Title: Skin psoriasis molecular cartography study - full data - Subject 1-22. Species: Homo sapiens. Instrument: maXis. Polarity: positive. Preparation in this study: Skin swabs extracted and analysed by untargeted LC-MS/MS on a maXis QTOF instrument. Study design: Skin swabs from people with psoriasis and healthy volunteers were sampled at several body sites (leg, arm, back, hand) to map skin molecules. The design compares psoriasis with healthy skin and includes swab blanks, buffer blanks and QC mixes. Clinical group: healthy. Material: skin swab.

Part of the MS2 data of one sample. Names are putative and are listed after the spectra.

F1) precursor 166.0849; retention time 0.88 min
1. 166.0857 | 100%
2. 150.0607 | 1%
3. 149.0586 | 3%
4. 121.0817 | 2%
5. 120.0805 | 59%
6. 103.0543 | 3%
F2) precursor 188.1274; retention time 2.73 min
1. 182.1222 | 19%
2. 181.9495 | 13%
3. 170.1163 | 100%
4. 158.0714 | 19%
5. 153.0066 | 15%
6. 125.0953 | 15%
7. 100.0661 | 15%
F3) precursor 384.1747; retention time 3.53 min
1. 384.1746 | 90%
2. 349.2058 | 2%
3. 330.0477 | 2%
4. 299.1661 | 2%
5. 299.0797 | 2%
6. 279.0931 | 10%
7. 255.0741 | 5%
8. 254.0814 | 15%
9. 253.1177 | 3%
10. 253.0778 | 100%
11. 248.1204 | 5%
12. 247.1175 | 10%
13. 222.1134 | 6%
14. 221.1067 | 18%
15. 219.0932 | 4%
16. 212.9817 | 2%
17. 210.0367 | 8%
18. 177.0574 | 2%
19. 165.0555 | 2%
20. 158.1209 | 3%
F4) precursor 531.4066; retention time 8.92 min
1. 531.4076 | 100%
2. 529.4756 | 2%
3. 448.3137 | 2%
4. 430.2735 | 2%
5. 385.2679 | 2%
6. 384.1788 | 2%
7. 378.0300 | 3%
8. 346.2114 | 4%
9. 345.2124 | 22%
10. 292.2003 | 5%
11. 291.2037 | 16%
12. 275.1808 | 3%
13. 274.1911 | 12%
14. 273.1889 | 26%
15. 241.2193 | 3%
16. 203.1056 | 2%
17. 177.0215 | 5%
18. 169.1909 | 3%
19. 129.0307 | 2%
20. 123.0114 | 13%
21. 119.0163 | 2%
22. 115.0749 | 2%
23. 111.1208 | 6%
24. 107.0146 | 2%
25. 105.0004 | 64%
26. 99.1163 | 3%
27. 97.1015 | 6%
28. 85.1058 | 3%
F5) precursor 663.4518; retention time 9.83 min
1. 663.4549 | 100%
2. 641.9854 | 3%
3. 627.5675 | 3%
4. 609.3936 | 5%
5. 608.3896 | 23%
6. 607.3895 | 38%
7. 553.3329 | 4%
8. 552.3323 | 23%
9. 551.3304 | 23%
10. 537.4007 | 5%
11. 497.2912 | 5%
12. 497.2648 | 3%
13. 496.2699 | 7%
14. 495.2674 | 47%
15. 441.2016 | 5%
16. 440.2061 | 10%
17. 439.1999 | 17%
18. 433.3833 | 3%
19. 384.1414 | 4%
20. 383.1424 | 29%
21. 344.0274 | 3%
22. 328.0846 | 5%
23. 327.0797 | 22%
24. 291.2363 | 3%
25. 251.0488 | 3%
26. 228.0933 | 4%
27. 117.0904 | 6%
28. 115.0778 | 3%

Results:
F1 (166.0849): [M+H]+ of C9H11NO2: Phenylalanine, NC(Cc1ccccc1)C(=O)O. Class: Carboxylic acids and derivatives.
Possible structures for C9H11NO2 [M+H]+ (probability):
  93% Phenylalanine, NC(Cc1ccccc1)C(=O)O
  7% not listed
Assigned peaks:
  m/z 103.0543 C8H7+ loss of CH5NO2
  m/z 120.0805 C8H10N+ phenylalanine immonium
  m/z 149.0586 C9H9O2+ loss of NH3
  m/z 166.0857 C9H12NO2+ (precursor)
F2 (188.1274): Ion C9H18NO3+, likely [M+H]+ of C9H17NO3; structure open.
Assigned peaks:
  m/z 125.0953 C8H13O+ loss of CH5NO2
  m/z 170.1163 C9H16NO2+ loss of H2O
F3 (384.1747): C21H25N3O2S, seen as [M+H]+. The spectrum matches Quetiapine, OCCOCCN1CCN(C2=Nc3ccccc3Sc3ccccc32)CC1 (MSI level 2).
Assigned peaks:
  m/z 210.0367 C13H8NS+ from *C1=Nc2ccccc2Sc2ccccc21
  m/z 219.0932 C12H15N2S+ loss of C9H11NO2
  m/z 221.1067 C15H13N2+ loss of C6H13NO2S
  m/z 253.0778 C15H13N2S+ loss of C6H13NO2
  m/z 279.0931 C17H15N2S+ loss of C4H11NO2
  m/z 384.1746 C21H26N3O2S+ (precursor)
F4 (531.4066): CCCCCCCCCCCCOC(=O)CCSCCC(=O)OCCCCCCC(O)CCCCC or a close isomer (C30H58O5S, [M+H]+). Class: Carboxylic acids and derivatives.
Possible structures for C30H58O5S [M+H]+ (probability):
  21% Didodecyl 3,3'-sulphinylbispropionate, CCCCCCCCCCCCOC(=O)CC[S+]([O-])CCC(=O)OCCCCCCCCCCCC
  12% CCCCCCCCCCCCOC(=O)CCSCCC(=O)OCCCCCCC(O)CCCCC
  67% not listed
Assigned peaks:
  m/z 97.1015 C7H13+
  m/z 99.1163 C7H15+
  m/z 105.0004 C3H5O2S+
  m/z 123.0114 C3H7O3S+
  m/z 177.0215 C6H9O4S+
  m/z 273.1889 C15H29O2S+
  m/z 531.4076 C30H59O5S+ (precursor)
F5 (663.4518): Tentative: Tris(2,4-di-tert-butylphenyl)phosphate (C42H63O4P, [M+H]+), CC(C)(C)c1ccc(OP(=O)(Oc2ccc(C(C)(C)C)cc2C(C)(C)C)Oc2ccc(C(C)(C)C)cc2C(C)(C)C)c(C(C)(C)C)c1, or a close isomer.
Assigned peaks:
  m/z 383.1424 C22H24O4P+
  m/z 439.1999 C26H32O4P+
  m/z 495.2674 C30H40O4P+ loss of C12H24
  m/z 551.3304 C34H48O4P+ loss of C8H16
  m/z 552.3323 C34H49O4P+•
  m/z 607.3895 C38H56O4P+ loss of C4H8
  m/z 663.4549 C42H64O4P+ (precursor)
